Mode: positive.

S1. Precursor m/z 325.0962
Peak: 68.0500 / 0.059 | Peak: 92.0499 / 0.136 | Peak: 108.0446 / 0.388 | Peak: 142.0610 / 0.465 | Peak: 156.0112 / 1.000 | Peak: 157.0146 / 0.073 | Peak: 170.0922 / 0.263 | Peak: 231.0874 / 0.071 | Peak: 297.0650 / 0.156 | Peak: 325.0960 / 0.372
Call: C13H17N4O4S+; most likely C13H16N4O4S as [M+H]+. No structure assigned. Estimated probability 0.99. It comes off at 3.2 min.
Chance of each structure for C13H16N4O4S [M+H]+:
- CCOc1nc(NS(=O)(=O)c2ccc(N)cc2)cc(OC)n1 (in silico) 0.09
- CCOc1cc(NS(=O)(=O)c2ccc(N)cc2)nc(OC)n1 (in silico) 0.05
- CCOc1cc(OC)nc(NS(=O)(=O)c2ccc(N)cc2)n1 (in silico) 0.03
- something else 0.83
Peaks:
- m/z 325.0960 C13H17N4O4S+ (precursor)
- m/z 231.0874 C11H11N4O2+ loss of C2H6O2S
- m/z 170.0922 C7H12N3O2+
- m/z 156.0112 C6H6NO2S+
- m/z 142.0610 C5H8N3O2+
- m/z 108.0446 C6H6NO+
- m/z 92.0499 C6H6N+
- m/z 68.0500 C4H6N+

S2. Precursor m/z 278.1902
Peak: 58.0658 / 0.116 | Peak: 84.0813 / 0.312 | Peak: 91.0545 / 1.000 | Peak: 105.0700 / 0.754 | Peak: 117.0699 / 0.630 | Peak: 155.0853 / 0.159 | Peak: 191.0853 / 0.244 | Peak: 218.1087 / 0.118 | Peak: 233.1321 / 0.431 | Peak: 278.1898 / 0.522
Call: Composition C20H24N+; not identified further. Estimated probability 1.00. It comes off at 3.4 min.
Peaks:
- m/z 278.1898 C20H24N+ (precursor)
- m/z 218.1087 C17H14+•
- m/z 191.0853 C15H11+ loss of C5H13N
- m/z 155.0853 C12H11+
- m/z 117.0699 C9H9+
- m/z 105.0700 C8H9+
- m/z 91.0545 C7H7+
- m/z 84.0813 C5H10N+
- m/z 58.0658 C3H8N+

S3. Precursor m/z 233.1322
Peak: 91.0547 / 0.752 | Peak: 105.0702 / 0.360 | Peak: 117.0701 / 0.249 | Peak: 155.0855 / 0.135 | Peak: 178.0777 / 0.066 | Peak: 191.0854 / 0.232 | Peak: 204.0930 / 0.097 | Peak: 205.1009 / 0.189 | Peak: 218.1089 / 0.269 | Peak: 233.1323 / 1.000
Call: Composition C18H17+; not identified further. Estimated probability 1.00. It comes off at 3.4 min.
Chance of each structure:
- C=CC=C1c2ccccc2CCc2ccccc21 as [M+H]+ 0.11
- OCCC=C1c2ccccc2CCc2ccccc21 as [M+H-H2O]+ 0.03
- something else 0.86
Peaks:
- m/z 233.1323 C18H17+ (precursor)
- m/z 218.1089 C17H14+•
- m/z 205.1009 C16H13+ loss of C2H4
- m/z 204.0930 C16H12+•
- m/z 191.0854 C15H11+ loss of C3H6
- m/z 155.0855 C12H11+ loss of C6H6
- m/z 117.0701 C9H9+
- m/z 105.0702 C8H9+
- m/z 91.0547 C7H7+

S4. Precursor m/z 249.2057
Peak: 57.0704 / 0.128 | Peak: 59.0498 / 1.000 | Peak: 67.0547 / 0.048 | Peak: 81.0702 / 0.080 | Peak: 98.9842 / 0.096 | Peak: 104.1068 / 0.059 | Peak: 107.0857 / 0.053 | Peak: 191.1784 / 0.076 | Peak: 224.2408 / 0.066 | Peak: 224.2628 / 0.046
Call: C13H29O4+; most likely C13H28O4 as [M+H]+. No structure assigned. Estimated probability 0.95. It comes off at 3.6 min.
Chance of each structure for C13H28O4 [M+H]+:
- 2-[2-(2-butoxypropoxy)propoxy]propan-1-ol, CCCCOC(C)COC(C)COC(C)CO 0.06
- 3-[3-(3-butoxypropoxy)propoxy]propan-1-ol, CCCCOCCCOCCCOCCCO 0.06
- something else 0.88
Peaks:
- m/z 107.0857 C8H11+
- m/z 81.0702 C6H9+
- m/z 67.0547 C5H7+
- m/z 59.0498 C3H7O+
- m/z 57.0704 C4H9+

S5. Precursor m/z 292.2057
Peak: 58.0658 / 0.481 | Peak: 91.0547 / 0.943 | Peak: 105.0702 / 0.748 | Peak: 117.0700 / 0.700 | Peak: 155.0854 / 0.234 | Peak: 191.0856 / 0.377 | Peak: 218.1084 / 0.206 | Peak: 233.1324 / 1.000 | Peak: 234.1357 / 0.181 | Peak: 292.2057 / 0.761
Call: C21H26N+; most likely C21H25N as [M+H]+. No structure assigned. Class: Dibenzocycloheptenes. Estimated probability 0.96. It comes off at 3.6 min.
Chance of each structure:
- CCN(C)CCC=C1c2ccccc2CCc2ccccc21 as [M+H]+ 0.44
- CC(C)NCCC=C1c2ccccc2CCc2ccccc21 as [M+H]+ 0.17
- C[N+](C)(C)CCC=C1c2ccccc2CCc2ccccc21 as [M]+ 0.06
- something else 0.33
Peaks:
- m/z 292.2057 C21H26N+ (precursor)
- m/z 233.1324 C18H17+ loss of C3H9N
- m/z 191.0856 C15H11+
- m/z 155.0854 C12H11+
- m/z 117.0700 C9H9+
- m/z 105.0702 C8H9+
- m/z 91.0547 C7H7+
- m/z 58.0658 C3H8N+

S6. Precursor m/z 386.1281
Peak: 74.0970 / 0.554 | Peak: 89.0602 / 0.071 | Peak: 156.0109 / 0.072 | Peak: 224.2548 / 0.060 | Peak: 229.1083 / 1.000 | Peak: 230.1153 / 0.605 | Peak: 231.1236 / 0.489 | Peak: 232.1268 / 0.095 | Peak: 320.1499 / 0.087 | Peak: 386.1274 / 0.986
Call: C18H20N5O3S+; most likely C18H19N5O3S as [M+H]+. No structure assigned. Estimated probability 0.95. It comes off at 3.6 min.
Chance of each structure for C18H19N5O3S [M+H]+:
- Nc1ccc(S(=O)(=O)Nc2nc3ccccc3nc2N2CCOCC2)cc1 0.11
- something else 0.89
Peaks:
- m/z 386.1274 C18H20N5O3S+ (precursor)
- m/z 229.1083 C12H13N4O+
- m/z 156.0109 C6H6NO2S+
- m/z 74.0970 C4H12N+

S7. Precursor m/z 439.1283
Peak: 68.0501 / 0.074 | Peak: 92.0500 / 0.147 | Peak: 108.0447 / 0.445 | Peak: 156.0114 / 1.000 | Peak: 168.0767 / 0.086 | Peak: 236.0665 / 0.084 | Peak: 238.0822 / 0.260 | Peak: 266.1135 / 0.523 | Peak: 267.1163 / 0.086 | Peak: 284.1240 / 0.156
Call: C18H23N4O7S+; most likely C18H22N4O7S as [M+H]+. No structure assigned. Estimated probability 0.94. It comes off at 3.7 min.
Peaks:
- m/z 284.1240 C12H18N3O5+
- m/z 266.1135 C12H16N3O4+
- m/z 238.0822 C10H12N3O4+
- m/z 236.0665 C10H10N3O4+
- m/z 168.0767 C7H10N3O2+
- m/z 156.0114 C6H6NO2S+
- m/z 108.0447 C6H6NO+
- m/z 92.0500 C6H6N+
- m/z 68.0501 C4H6N+

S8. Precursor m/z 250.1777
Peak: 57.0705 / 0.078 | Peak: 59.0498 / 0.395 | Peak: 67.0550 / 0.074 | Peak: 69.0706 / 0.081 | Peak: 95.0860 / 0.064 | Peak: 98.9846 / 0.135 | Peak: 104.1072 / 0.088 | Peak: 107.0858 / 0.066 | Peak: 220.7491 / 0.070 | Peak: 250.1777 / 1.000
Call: Composition C13H25NNaO2+; not identified further. Another ion of the same compound would help confirm this. Estimated probability 0.97. It comes off at 3.8 min.
Peaks:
- m/z 250.1777 C13H25NNaO2+ (precursor)
- m/z 107.0858 C8H11+
- m/z 104.1072 C5H14NO+
- m/z 95.0860 C7H11+
- m/z 69.0706 C5H9+
- m/z 67.0550 C5H7+
- m/z 59.0498 C3H7O+
- m/z 57.0705 C4H9+

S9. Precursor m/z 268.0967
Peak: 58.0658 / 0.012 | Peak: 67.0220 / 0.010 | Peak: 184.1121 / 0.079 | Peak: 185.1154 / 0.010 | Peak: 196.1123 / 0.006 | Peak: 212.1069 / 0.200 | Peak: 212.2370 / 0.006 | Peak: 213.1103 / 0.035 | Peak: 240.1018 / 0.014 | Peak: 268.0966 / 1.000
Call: Composition C16H14NO3+; not identified further. Estimated probability 0.99. It comes off at 4.0 min.
Chance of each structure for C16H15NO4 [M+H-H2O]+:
- Coumarin 343, O=C(O)c1cc2cc3c4c(c2oc1=O)CCCN4CCC3 0.30
- something else 0.70
Peaks:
- m/z 268.0966 C16H14NO3+ (precursor)
- m/z 240.1018 C15H14NO2+ loss of CO
- m/z 212.1069 C14H14NO+ loss of C2O2
- m/z 184.1121 C13H14N+ loss of C3O3

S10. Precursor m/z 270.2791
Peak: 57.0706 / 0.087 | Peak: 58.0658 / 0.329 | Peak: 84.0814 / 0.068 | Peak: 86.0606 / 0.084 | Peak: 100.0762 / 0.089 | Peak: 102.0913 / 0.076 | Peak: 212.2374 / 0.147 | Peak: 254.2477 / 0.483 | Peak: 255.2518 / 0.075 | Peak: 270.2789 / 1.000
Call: Composition C17H36NO+; not identified further. Estimated probability 0.97. It comes off at 4.3 min.
Peaks:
- m/z 270.2789 C17H36NO+ (precursor)
- m/z 254.2477 C16H32NO+ loss of CH4
- m/z 212.2374 C14H30N+ loss of C3H6O
- m/z 102.0913 C5H12NO+
- m/z 100.0762 C5H10NO+
- m/z 86.0606 C4H8NO+
- m/z 84.0814 C5H10N+
- m/z 58.0658 C3H8N+
- m/z 57.0706 C4H9+

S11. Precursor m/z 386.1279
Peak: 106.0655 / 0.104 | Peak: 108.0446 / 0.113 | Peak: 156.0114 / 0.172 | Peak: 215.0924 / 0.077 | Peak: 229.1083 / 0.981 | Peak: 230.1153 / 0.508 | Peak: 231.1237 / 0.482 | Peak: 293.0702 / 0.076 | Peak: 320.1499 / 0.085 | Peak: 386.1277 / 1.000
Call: C18H20N5O3S+; most likely C18H19N5O3S as [M+H]+. No structure assigned. Estimated probability 0.98. It comes off at 4.3 min.
Chance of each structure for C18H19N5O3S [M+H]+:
- Nc1ccc(S(=O)(=O)Nc2nc3ccccc3nc2N2CCOCC2)cc1 0.11
- something else 0.89
Peaks:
- m/z 386.1277 C18H20N5O3S+ (precursor)
- m/z 293.0702 C12H13N4O3S+ loss of C6H7N
- m/z 231.1237 C12H15N4O+
- m/z 229.1083 C12H13N4O+
- m/z 215.0924 C11H11N4O+
- m/z 156.0114 C6H6NO2S+
- m/z 108.0446 C6H6NO+
- m/z 106.0655 C7H8N+

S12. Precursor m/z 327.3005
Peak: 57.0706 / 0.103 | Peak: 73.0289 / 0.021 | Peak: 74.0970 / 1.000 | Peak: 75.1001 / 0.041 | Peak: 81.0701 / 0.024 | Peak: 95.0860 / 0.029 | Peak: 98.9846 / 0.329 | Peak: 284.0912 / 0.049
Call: Composition C19H39N2O2+; not identified further. Estimated probability 0.99. It comes off at 4.3 min.
Peaks:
- m/z 74.0970 C4H12N+
- m/z 57.0706 C4H9+

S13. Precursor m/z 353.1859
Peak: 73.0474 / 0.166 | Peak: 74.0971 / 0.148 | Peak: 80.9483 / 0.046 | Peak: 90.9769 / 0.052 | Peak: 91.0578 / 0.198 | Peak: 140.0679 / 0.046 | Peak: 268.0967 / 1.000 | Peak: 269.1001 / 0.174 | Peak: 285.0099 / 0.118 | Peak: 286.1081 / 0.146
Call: C21H25N2O3+; most likely C21H24N2O3 as [M+H]+. No structure assigned. Estimated probability 0.90. It comes off at 4.4 min.
Chance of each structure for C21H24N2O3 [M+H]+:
- O=C(c1cc2cc3c4c(c2oc1=O)CCCN4CCC3)N1CCCCC1 0.40
- something else 0.60
Peaks:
- m/z 268.0967 C16H14NO3+ loss of C5H11N
- m/z 74.0971 C4H12N+

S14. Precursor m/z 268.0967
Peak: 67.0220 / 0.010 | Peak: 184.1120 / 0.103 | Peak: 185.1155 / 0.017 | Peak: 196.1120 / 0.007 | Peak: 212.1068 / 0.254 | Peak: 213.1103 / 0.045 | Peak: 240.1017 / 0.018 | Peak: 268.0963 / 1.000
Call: Composition C16H14NO3+; not identified further. Estimated probability 0.99. It comes off at 4.4 min.
Chance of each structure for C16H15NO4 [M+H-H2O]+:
- Coumarin 343, O=C(O)c1cc2cc3c4c(c2oc1=O)CCCN4CCC3 0.30
- something else 0.70
Peaks:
- m/z 268.0963 C16H14NO3+ (precursor)
- m/z 240.1017 C15H14NO2+ loss of CO
- m/z 212.1068 C14H14NO+ loss of C2O2
- m/z 184.1120 C13H14N+ loss of C3O3

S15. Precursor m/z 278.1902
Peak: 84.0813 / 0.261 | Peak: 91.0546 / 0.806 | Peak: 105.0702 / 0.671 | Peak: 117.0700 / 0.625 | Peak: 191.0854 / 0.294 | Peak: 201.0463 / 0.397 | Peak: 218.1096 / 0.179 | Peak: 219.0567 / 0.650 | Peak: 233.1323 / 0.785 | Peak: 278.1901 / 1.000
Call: Composition C20H24N+; not identified further. Class: Dibenzocycloheptenes. Estimated probability 1.00. It comes off at 4.6 min.
Peaks:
- m/z 278.1901 C20H24N+ (precursor)
- m/z 233.1323 C18H17+ loss of C2H7N
- m/z 218.1096 C17H14+•
- m/z 191.0854 C15H11+ loss of C5H13N
- m/z 117.0700 C9H9+
- m/z 105.0702 C8H9+
- m/z 91.0546 C7H7+
- m/z 84.0813 C5H10N+

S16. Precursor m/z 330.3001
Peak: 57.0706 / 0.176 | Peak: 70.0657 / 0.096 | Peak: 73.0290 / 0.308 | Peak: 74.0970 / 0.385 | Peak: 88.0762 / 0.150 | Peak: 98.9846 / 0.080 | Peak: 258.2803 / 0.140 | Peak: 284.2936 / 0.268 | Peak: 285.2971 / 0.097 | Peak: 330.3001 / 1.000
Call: Composition C19H40NO3+; not identified further. Estimated probability 0.99. It comes off at 4.9 min.
Peaks:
- m/z 330.3001 C19H40NO3+ (precursor)
- m/z 258.2803 C16H36NO+ loss of C3H4O2
- m/z 88.0762 C4H10NO+
- m/z 74.0970 C4H12N+
- m/z 73.0290 C3H5O2+
- m/z 70.0657 C4H8N+
- m/z 57.0706 C4H9+

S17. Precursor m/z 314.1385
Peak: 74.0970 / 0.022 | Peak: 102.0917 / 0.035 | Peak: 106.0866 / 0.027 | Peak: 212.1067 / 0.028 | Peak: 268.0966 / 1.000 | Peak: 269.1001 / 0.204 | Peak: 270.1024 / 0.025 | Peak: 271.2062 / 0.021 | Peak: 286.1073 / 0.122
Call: C18H19NO4, seen as [M+H]+; assigned to Coumarin 314, CCOC(=O)c1cc2cc3c4c(c2oc1=O)CCCN4CCC3. Class: Coumarins and derivatives. Estimated probability 0.91. It comes off at 4.9 min.
Chance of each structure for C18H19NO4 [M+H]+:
- Coumarin 314, CCOC(=O)c1cc2cc3c4c(c2oc1=O)CCCN4CCC3 0.91
- something else 0.09
Peaks:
- m/z 286.1073 C16H16NO4+ loss of C2H4
- m/z 268.0966 C16H14NO3+ loss of C2H6O

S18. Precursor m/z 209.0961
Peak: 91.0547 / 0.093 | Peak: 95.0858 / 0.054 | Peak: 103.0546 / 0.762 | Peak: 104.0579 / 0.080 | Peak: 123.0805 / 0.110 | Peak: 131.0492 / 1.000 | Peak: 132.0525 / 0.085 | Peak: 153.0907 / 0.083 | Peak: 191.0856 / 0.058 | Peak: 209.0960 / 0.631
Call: C15H13O+; most likely C15H12O as [M+H]+. No structure assigned. Estimated probability 0.92. It comes off at 4.9 min.
Chance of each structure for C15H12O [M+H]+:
- Chalcone, O=C(C=Cc1ccccc1)c1ccccc1 0.09
- 3,3-diphenylprop-1-en-1-one, O=C=CC(c1ccccc1)c1ccccc1 0.08
- something else 0.83
Peaks:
- m/z 209.0960 C15H13O+ (precursor)
- m/z 191.0856 C15H11+ loss of H2O
- m/z 131.0492 C9H7O+ loss of C6H6
- m/z 103.0546 C8H7+
- m/z 91.0547 C7H7+

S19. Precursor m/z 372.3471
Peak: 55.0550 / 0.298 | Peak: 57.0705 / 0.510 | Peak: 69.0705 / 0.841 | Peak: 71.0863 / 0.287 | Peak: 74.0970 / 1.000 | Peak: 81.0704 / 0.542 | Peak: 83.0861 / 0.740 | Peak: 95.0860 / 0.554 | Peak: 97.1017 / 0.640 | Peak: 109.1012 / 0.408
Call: Composition C22H46NO3+; not identified further. Estimated probability 0.99. It comes off at 5.1 min.
Peaks:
- m/z 109.1012 C8H13+
- m/z 97.1017 C7H13+
- m/z 95.0860 C7H11+
- m/z 83.0861 C6H11+
- m/z 81.0704 C6H9+
- m/z 71.0863 C5H11+
- m/z 69.0705 C5H9+
- m/z 57.0705 C4H9+
- m/z 55.0550 C4H7+

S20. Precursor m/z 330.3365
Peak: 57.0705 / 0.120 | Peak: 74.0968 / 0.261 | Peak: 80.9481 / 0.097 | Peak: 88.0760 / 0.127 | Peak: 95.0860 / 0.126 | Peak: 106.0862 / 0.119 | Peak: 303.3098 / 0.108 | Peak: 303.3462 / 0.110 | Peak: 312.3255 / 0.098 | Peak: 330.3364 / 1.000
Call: Composition C20H44NO2+; not identified further. Estimated probability 0.99. It comes off at 5.1 min.
Chance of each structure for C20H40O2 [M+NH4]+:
- eicosanoate, CCCCCCCCCCCCCCCCCCCC(=O)O 0.30
- Methyl nonadecanoate, CCCCCCCCCCCCCCCCCCC(=O)OC 0.04
- something else 0.66
Peaks:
- m/z 330.3364 C20H44NO2+ (precursor)
- m/z 106.0862 C4H12NO2+
- m/z 95.0860 C7H11+
- m/z 88.0760 C4H10NO+
- m/z 74.0968 C4H12N+
- m/z 57.0705 C4H9+

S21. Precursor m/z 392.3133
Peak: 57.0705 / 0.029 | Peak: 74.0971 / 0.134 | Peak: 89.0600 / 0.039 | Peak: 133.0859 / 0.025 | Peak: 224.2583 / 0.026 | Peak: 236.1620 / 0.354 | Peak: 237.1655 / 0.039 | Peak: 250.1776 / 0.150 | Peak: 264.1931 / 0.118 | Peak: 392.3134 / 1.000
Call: Composition C22H43NNaO3+; not identified further. Another ion of the same compound would help confirm this. Estimated probability 0.98. It comes off at 5.1 min.
Peaks:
- m/z 392.3134 C22H43NNaO3+ (precursor)
- m/z 250.1776 C13H25NNaO2+
- m/z 236.1620 C12H23NNaO2+
- m/z 74.0971 C4H12N+
- m/z 57.0705 C4H9+

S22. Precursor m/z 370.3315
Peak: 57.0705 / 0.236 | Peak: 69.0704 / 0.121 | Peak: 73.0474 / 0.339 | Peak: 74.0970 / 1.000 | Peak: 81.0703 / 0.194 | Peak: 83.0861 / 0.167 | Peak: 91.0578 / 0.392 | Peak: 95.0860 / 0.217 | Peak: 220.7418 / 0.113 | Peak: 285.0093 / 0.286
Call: Composition C22H44NO3+; not identified further. Estimated probability 1.00. It comes off at 5.2 min.
Peaks:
- m/z 95.0860 C7H11+
- m/z 83.0861 C6H11+
- m/z 81.0703 C6H9+
- m/z 74.0970 C4H12N+
- m/z 69.0704 C5H9+
- m/z 57.0705 C4H9+

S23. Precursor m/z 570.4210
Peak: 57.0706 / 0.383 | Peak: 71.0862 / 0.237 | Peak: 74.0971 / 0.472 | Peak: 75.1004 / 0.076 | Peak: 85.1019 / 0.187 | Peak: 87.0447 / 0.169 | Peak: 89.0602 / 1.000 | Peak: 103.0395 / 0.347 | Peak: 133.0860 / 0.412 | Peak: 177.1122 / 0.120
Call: Composition C28H60NO10+; not identified further. Estimated probability 1.00. It comes off at 5.3 min.
Peaks:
- m/z 177.1122 C8H17O4+
- m/z 133.0860 C6H13O3+
- m/z 103.0395 C4H7O3+
- m/z 89.0602 C4H9O2+
- m/z 87.0447 C4H7O2+
- m/z 85.1019 C6H13+
- m/z 71.0862 C5H11+
- m/z 57.0706 C4H9+

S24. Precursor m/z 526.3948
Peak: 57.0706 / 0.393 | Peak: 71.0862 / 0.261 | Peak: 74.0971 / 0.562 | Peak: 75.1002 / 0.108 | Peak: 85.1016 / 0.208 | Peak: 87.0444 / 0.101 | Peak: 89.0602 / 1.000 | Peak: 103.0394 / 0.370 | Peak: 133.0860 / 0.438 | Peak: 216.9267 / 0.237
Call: Composition C26H56NO9+; not identified further. Class: Carboxylic acids and derivatives. Estimated probability 0.96. It comes off at 5.3 min.
Peaks:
- m/z 133.0860 C6H13O3+
- m/z 103.0394 C4H7O3+
- m/z 89.0602 C4H9O2+
- m/z 87.0444 C4H7O2+
- m/z 85.1016 C6H13+
- m/z 71.0862 C5H11+
- m/z 57.0706 C4H9+

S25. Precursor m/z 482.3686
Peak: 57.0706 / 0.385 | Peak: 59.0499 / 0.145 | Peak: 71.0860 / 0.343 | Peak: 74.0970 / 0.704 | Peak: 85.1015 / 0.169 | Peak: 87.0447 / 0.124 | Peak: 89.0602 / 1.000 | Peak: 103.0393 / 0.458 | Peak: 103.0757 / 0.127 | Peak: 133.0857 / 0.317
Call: Composition C24H52NO8+; not identified further. Estimated probability 0.99. It comes off at 5.3 min.
Peaks:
- m/z 133.0857 C6H13O3+
- m/z 103.0757 C5H11O2+
- m/z 103.0393 C4H7O3+
- m/z 89.0602 C4H9O2+
- m/z 87.0447 C4H7O2+
- m/z 85.1015 C6H13+
- m/z 71.0860 C5H11+
- m/z 59.0499 C3H7O+
- m/z 57.0706 C4H9+

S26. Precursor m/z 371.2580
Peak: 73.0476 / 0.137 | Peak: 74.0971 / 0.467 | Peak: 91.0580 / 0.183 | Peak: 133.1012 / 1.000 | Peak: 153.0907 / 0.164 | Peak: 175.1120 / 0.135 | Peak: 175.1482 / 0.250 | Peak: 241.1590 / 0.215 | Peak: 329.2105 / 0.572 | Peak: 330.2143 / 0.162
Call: Composition C24H35O3+; not identified further. Estimated probability 0.95. It comes off at 5.3 min.
Peaks:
- m/z 241.1590 C17H21O+
- m/z 175.1482 C13H19+
- m/z 175.1120 C12H15O+
- m/z 153.0907 C9H13O2+
- m/z 133.1012 C10H13+

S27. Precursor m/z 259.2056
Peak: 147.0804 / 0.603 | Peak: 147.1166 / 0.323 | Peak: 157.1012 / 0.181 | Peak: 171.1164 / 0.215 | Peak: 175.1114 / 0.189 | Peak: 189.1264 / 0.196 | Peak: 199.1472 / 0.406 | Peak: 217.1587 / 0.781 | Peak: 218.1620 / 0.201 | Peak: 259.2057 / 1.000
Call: Composition C18H27O+; not identified further. Estimated probability 0.99. It comes off at 5.4 min.
Peaks:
- m/z 259.2057 C18H27O+ (precursor)
- m/z 217.1587 C15H21O+ loss of C3H6
- m/z 175.1114 C12H15O+ loss of C6H12
- m/z 171.1164 C13H15+ loss of C5H12O
- m/z 157.1012 C12H13+
- m/z 147.1166 C11H15+
- m/z 147.0804 C10H11O+

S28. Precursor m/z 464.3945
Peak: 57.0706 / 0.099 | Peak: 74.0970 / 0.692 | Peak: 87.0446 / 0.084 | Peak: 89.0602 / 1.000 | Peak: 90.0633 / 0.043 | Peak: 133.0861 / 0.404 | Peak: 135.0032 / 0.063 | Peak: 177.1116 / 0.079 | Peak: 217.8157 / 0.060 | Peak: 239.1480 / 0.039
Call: Composition C25H54NO6+; not identified further. Another ion of the same compound would help confirm this. Estimated probability 0.91. It comes off at 5.4 min.
Peaks:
- m/z 87.0446 C4H7O2+
- m/z 74.0970 C4H12N+
- m/z 57.0706 C4H9+

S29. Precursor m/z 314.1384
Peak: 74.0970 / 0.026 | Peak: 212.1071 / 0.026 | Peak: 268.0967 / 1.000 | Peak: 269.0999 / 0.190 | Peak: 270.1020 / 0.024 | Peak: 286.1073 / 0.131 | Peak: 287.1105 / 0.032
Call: C18H19NO4, seen as [M+H]+; assigned to Coumarin 314, CCOC(=O)c1cc2cc3c4c(c2oc1=O)CCCN4CCC3. Class: Coumarins and derivatives. Estimated probability 0.92. It comes off at 5.5 min.
Chance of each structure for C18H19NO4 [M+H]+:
- Coumarin 314, CCOC(=O)c1cc2cc3c4c(c2oc1=O)CCCN4CCC3 0.92
- something else 0.08
Peaks:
- m/z 286.1073 C16H16NO4+ loss of C2H4
- m/z 268.0967 C16H14NO3+ loss of C2H6O

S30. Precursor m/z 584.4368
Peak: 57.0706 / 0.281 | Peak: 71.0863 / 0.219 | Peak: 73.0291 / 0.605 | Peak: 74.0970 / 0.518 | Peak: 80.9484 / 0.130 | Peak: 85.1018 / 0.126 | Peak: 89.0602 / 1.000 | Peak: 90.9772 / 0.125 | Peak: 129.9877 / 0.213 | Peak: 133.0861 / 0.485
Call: Composition C29H62NO10+; not identified further. Estimated probability 0.97. It comes off at 5.5 min.
Peaks:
- m/z 133.0861 C6H13O3+
- m/z 89.0602 C4H9O2+
- m/z 85.1018 C6H13+
- m/z 73.0291 C3H5O2+
- m/z 71.0863 C5H11+
- m/z 57.0706 C4H9+

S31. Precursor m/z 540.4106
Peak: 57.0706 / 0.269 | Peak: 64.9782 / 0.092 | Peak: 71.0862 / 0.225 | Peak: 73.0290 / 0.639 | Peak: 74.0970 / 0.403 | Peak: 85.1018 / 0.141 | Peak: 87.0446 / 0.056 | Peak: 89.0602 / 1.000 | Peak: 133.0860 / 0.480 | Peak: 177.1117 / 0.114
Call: Composition C27H58NO9+; not identified further. Estimated probability 0.99. It comes off at 5.5 min.
Peaks:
- m/z 177.1117 C8H17O4+
- m/z 133.0860 C6H13O3+
- m/z 89.0602 C4H9O2+
- m/z 87.0446 C4H7O2+
- m/z 85.1018 C6H13+
- m/z 73.0290 C3H5O2+
- m/z 71.0862 C5H11+
- m/z 57.0706 C4H9+

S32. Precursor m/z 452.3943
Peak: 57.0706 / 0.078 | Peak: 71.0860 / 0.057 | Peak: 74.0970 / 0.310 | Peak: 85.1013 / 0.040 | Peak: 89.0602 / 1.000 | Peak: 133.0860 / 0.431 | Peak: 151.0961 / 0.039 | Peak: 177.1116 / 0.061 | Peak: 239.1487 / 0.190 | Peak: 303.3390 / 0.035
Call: Composition C24H54NO6+; not identified further. Estimated probability 1.00. It comes off at 5.6 min.
Peaks:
- m/z 239.1487 C10H23O6+
- m/z 85.1013 C6H13+
- m/z 71.0860 C5H11+
- m/z 57.0706 C4H9+

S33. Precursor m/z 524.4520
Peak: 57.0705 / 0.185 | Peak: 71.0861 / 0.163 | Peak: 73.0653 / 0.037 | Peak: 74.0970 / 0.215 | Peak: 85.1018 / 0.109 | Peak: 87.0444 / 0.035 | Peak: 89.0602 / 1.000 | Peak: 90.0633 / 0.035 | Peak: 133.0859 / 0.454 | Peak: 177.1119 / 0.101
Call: Composition C28H62NO7+; not identified further. Estimated probability 0.99. It comes off at 5.8 min.
Peaks:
- m/z 85.1018 C6H13+
- m/z 71.0861 C5H11+
- m/z 57.0705 C4H9+

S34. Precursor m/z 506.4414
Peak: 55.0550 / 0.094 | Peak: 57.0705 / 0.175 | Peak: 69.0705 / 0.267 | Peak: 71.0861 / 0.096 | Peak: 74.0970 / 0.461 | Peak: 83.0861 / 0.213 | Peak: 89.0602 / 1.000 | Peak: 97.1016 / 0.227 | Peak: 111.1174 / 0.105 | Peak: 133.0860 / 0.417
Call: Composition C28H60NO6+; not identified further. Estimated probability 1.00. It comes off at 5.9 min.
Peaks:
- m/z 111.1174 C8H15+
- m/z 97.1016 C7H13+
- m/z 83.0861 C6H11+
- m/z 71.0861 C5H11+
- m/z 69.0705 C5H9+
- m/z 57.0705 C4H9+
- m/z 55.0550 C4H7+

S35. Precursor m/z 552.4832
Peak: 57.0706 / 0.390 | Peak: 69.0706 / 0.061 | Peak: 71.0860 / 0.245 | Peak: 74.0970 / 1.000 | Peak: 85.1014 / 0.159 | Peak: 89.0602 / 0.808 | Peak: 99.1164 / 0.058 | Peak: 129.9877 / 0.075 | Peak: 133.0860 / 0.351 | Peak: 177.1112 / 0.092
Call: Composition C30H66NO7+; not identified further. Estimated probability 0.95. It comes off at 6.2 min.
Peaks:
- m/z 99.1164 C7H15+
- m/z 85.1014 C6H13+
- m/z 71.0860 C5H11+
- m/z 69.0706 C5H9+
- m/z 57.0706 C4H9+

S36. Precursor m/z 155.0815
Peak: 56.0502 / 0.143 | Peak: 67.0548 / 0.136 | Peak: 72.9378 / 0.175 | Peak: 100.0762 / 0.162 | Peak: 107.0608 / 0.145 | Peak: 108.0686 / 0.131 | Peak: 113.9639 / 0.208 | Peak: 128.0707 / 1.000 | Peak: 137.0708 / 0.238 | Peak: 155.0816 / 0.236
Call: C7H11N2O2+; most likely C7H10N2O2 as [M+H]+. No structure assigned. Estimated probability 0.77. It comes off at 8.0 min.
Peaks:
- m/z 155.0816 C7H11N2O2+ (precursor)
- m/z 137.0708 C7H9N2O+ loss of H2O
- m/z 128.0707 C6H10NO2+ loss of HCN
- m/z 108.0686 C6H8N2+•
- m/z 107.0608 C6H7N2+ loss of CH4O2
- m/z 100.0762 C5H10NO+ loss of C2HNO
- m/z 67.0548 C5H7+ loss of C2H4N2O2
- m/z 56.0502 C3H6N+ loss of C4H5NO2

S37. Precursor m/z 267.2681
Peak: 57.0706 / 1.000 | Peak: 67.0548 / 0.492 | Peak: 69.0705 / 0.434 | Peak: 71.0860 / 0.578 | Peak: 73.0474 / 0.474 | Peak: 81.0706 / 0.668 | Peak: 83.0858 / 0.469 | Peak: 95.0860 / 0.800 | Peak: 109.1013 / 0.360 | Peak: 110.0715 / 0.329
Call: Composition C18H35O+; not identified further. Estimated probability 1.00. It comes off at 8.1 min.
Peaks:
- m/z 109.1013 C8H13+
- m/z 95.0860 C7H11+
- m/z 83.0858 C6H11+
- m/z 81.0706 C6H9+
- m/z 71.0860 C5H11+
- m/z 69.0705 C5H9+
- m/z 67.0548 C5H7+
- m/z 57.0706 C4H9+

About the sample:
Mass spectrometer: Q Exactive HF
Preparation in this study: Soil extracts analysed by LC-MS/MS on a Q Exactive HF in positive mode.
Run type: pooled QC
Dataset: Tuebingen Forest Soil Meta-Metabolome
Tags: Soil, Meta-Metabolome
